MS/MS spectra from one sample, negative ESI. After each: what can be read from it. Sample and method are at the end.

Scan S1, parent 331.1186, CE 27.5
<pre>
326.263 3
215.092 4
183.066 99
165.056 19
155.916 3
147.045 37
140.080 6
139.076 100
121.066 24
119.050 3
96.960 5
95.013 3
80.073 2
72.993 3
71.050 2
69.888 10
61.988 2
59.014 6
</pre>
Ion formula C18H19O6-; adduct and structure open.
Annotated peaks: 59.014: C2H3O2- | 121.066: C8H9O- | 139.076: C8H11O2- | 147.045: C9H7O2- | 165.056: C9H9O3- | 183.066: C9H11O4-

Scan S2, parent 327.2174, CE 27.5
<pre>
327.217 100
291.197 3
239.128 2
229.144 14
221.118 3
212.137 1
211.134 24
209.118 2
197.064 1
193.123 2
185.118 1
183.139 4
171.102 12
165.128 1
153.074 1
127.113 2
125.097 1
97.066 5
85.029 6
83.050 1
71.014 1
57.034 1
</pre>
Ion formula C18H31O5-; adduct and structure open. Class: Fatty Acyls.
Annotated peaks: 57.034: C3H5O- | 71.014: C3H3O2- | 83.050: C5H7O- | 85.029: C4H5O2- | 97.066: C6H9O- | 125.097: C8H13O- | 127.113: C8H15O- | 165.128: C11H17O- | 171.102: C9H15O3- | 183.139: C11H19O2- | 185.118: C10H17O3- | 193.123: C12H17O2- | 209.118: C12H17O3- | 211.134: C12H19O3- | 291.197: C18H27O3- (2 H2O lost) | 327.217: precursor

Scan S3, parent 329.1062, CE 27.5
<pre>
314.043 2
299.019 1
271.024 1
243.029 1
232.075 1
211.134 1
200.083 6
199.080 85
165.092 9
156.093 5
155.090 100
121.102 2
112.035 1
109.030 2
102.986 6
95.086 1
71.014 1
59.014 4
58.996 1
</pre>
No confident match or formula.

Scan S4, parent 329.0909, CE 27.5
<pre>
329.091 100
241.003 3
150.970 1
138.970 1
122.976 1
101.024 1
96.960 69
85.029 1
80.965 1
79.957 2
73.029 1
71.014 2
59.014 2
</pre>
Ion C11H21O9S-, likely [M-H]- of C11H22O9S; structure open.
Annotated peaks: 96.960: HO4S- | 241.003: C6H9O8S- (C5H12O lost) | 329.091: precursor

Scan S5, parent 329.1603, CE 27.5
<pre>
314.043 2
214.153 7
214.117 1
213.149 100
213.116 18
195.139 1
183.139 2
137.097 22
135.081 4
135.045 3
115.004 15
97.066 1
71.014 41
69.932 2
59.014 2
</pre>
Ion C16H25O7-, likely [M-H]- of C16H26O7; structure open.
Annotated peaks: 71.014: C3H3O2- | 115.004: C4H3O4- | 137.097: C9H13O- | 213.149: C12H21O3-

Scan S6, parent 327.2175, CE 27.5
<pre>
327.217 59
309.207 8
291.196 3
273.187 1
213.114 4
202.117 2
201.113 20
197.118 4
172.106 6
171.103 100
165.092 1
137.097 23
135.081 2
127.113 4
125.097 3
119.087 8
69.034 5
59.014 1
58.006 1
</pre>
Lipid FA 18:2;O3 (C18H32O5, [M-H]-), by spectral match. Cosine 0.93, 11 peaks.
Annotated peaks: 59.014: C2H3O2- | 69.034: C4H5O- | 119.087: C9H11- | 125.097: C8H13O- | 135.081: C9H11O- | 137.097: C9H13O- | 171.103: C9H15O3- | 201.113: C10H17O4- | 213.114: C11H17O4- | 273.187: C18H25O2- (3 H2O lost) | 309.207: C18H29O4- (H2O lost) | 327.217: precursor

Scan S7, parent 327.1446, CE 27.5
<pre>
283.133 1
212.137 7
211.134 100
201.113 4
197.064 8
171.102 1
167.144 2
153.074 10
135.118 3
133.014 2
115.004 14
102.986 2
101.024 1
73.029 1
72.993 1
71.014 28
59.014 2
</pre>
Ion C16H23O7-, likely [M-H]- of C16H24O7; structure open.
Annotated peaks: 71.014: C3H3O2- | 115.004: C4H3O4- | 211.134: C12H19O3-

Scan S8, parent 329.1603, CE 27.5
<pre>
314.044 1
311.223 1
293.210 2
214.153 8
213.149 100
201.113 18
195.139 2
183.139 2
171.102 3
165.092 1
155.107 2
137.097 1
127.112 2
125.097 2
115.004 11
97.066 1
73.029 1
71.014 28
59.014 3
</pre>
Ion C16H25O7-, likely [M-H]- of C16H26O7; structure open.
Annotated peaks: 71.014: C3H3O2- | 115.004: C4H3O4- | 201.113: C10H17O4- | 213.149: C12H21O3-

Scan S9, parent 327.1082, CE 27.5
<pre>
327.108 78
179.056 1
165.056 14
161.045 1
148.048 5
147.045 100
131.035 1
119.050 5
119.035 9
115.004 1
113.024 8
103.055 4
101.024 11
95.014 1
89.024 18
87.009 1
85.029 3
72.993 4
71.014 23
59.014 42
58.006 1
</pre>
Ion C15H19O8-, likely [M-H]- of C15H20O8; structure open.
Annotated peaks: 59.014: C2H3O2- | 71.014: C3H3O2- | 89.024: C3H5O3- | 101.024: C4H5O3- | 103.055: C8H7- | 113.024: C5H5O3- | 119.035: C4H7O4- | 119.050: C8H7O- | 147.045: C9H7O2- | 165.056: C9H9O3- | 327.108: precursor
Ranked candidates for C15H20O8 [M-H]-: 0.22 O=C(O)C(Cc1ccccc1)OC1OC(CO)C(O)C(O)C1O (in silico) | 0.78 other

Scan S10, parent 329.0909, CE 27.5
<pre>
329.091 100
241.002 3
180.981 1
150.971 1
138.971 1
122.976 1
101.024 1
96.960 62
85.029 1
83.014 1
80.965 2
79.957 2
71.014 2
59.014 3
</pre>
Ion C11H21O9S-, likely [M-H]- of C11H22O9S; structure open.
Annotated peaks: 59.014: C2H3O2- | 96.960: HO4S- | 241.002: C6H9O8S- (C5H12O lost) | 329.091: precursor

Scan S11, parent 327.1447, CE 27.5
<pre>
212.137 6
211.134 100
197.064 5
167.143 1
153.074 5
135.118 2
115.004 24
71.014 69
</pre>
Ion formula C16H23O7-; adduct and structure open.
Annotated peaks: 71.014: C3H3O2- | 115.004: C4H3O4- | 211.134: C12H19O3-

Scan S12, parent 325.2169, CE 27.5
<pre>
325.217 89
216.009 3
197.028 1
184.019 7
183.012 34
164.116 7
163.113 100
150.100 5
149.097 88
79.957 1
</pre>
Ion C22H29O2-, likely [M-H]- of C22H30O2; structure open.
Annotated peaks: 149.097: C10H13O- | 163.113: C11H15O- | 325.217: precursor
Ranked candidates for C22H30O2 [M-H]-: 0.19 Cc1cc(Cc2cc(C)cc(C(C)(C)C)c2O)c(O)c(C(C)C)c1 | 0.05 Cc1cc(Cc2cccc(C(C)(C)C)c2O)c(O)c(C(C)(C)C)c1 | 0.04 Cc1cc(Cc2cc(C(C)(C)C)ccc2O)c(O)c(C(C)(C)C)c1 | 0.03 Cc1cc(O)c(C(C)C)cc1Cc1cc(C(C)(C)C)c(O)cc1C | 0.03 Cc1cc(C(C)(C)C)cc(Cc2cc(C(C)(C)C)ccc2O)c1O (in silico) | 0.66 other

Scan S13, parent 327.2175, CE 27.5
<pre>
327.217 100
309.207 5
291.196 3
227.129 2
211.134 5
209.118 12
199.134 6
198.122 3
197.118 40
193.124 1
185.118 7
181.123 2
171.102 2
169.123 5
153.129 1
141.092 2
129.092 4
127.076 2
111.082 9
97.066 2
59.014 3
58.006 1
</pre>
Ion C18H31O5-, likely [M-H]- of C18H32O5; structure open.
Annotated peaks: 59.014: C2H3O2- | 97.066: C6H9O- | 111.082: C7H11O- | 127.076: C7H11O2- | 129.092: C7H13O2- | 141.092: C8H13O2- | 169.123: C10H17O2- | 171.102: C9H15O3- | 181.123: C11H17O2- | 185.118: C10H17O3- | 197.118: C11H17O3- | 199.134: C11H19O3- | 209.118: C12H17O3- | 211.134: C12H19O3- | 227.129: C12H19O4- | 309.207: C18H29O4- (H2O lost) | 327.217: precursor

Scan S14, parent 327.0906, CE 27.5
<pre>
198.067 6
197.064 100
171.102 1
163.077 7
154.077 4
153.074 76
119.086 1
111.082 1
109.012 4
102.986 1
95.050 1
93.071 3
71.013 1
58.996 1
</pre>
Unassigned.

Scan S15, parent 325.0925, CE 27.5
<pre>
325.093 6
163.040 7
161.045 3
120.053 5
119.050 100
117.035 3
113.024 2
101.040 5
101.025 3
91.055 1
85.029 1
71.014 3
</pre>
Ion C15H17O8-, likely [M-H]- of C15H18O8; structure open.
Annotated peaks: 101.040: C8H5- | 119.050: C8H7O- | 163.040: C9H7O3- | 325.093: precursor
Ranked candidates for C15H18O8 [M-H]-: 0.25 O=C(O)C(=Cc1ccccc1)OC1OC(CO)C(O)C(O)C1O | 0.03 C=C(C(=O)O)c1ccc(OC2OC(CO)C(O)C(O)C2O)cc1 | 0.72 other

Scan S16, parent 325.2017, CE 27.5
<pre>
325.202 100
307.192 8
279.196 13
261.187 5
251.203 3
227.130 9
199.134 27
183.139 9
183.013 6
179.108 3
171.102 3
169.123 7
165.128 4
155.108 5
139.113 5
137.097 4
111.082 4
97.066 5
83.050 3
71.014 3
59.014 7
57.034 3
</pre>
Ion formula C18H29O5-; adduct and structure open.
Annotated peaks: 57.034: C3H5O- | 59.014: C2H3O2- | 71.014: C3H3O2- | 83.050: C5H7O- | 97.066: C6H9O- | 111.082: C7H11O- | 137.097: C9H13O- | 139.113: C9H15O- | 155.108: C9H15O2- | 165.128: C11H17O- | 169.123: C10H17O2- | 179.108: C11H15O2- | 183.139: C11H19O2- | 199.134: C11H19O3- | 227.130: C12H19O4- (C6H10O lost) | 251.203: C16H27O2- (C2H2O3 lost) | 261.187: C17H25O2- (CH2O2 + H2O lost) | 307.192: C18H27O4- (H2O lost) | 325.202: precursor

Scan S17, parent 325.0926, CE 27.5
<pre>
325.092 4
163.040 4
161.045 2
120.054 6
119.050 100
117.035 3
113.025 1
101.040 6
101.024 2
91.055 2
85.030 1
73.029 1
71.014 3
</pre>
Ion C15H17O8-, likely [M-H]- of C15H18O8; structure open.
Annotated peaks: 101.040: C8H5- | 119.050: C8H7O- | 163.040: C9H7O3- | 325.092: precursor
Ranked candidates for C15H18O8 [M-H]-: 0.25 O=C(O)C(=Cc1ccccc1)OC1OC(CO)C(O)C(O)C1O | 0.03 C=C(C(=O)O)c1ccc(OC2OC(CO)C(O)C(O)C2O)cc1 | 0.72 other

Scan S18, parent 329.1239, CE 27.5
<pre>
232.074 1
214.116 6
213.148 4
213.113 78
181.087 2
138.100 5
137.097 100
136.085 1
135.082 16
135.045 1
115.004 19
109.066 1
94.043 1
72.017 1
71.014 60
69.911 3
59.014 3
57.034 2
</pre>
Tentative composition C15H21O8-.
Annotated peaks: 71.014: C3H3O2- | 115.004: C4H3O4- | 135.082: C9H11O- | 137.097: C9H13O- | 213.113: C11H17O4-

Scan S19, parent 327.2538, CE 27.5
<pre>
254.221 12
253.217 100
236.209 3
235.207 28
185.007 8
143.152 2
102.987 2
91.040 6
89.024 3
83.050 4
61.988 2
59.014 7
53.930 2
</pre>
Ion formula C19H35O4-; adduct and structure open. Class: Glycerolipids.
Annotated peaks: 59.014: C2H3O2- | 91.040: C3H7O3- | 235.207: C16H27O- (C3H8O3 lost) | 253.217: C16H29O2- (C3H6O2 lost)

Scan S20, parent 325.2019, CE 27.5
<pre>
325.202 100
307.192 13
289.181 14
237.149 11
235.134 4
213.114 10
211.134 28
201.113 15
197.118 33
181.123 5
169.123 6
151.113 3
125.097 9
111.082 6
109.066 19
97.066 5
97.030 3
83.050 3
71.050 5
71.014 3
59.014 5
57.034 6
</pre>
Ion formula C18H29O5-; adduct and structure open.
Annotated peaks: 57.034: C3H5O- | 59.014: C2H3O2- | 71.014: C3H3O2- | 71.050: C4H7O- | 83.050: C5H7O- | 97.030: C5H5O2- | 97.066: C6H9O- | 109.066: C7H9O- | 111.082: C7H11O- | 125.097: C8H13O- | 151.113: C10H15O- | 169.123: C10H17O2- | 181.123: C11H17O2- | 197.118: C11H17O3- | 201.113: C10H17O4- | 211.134: C12H19O3- | 213.114: C11H17O4- | 235.134: C14H19O3- (C4H10O2 lost) | 289.181: C18H25O3- (2 H2O lost) | 307.192: C18H27O4- (H2O lost) | 325.202: precursor

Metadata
Source given for the study: Solanum nigrum
MS platform: Q Exactive
Dataset: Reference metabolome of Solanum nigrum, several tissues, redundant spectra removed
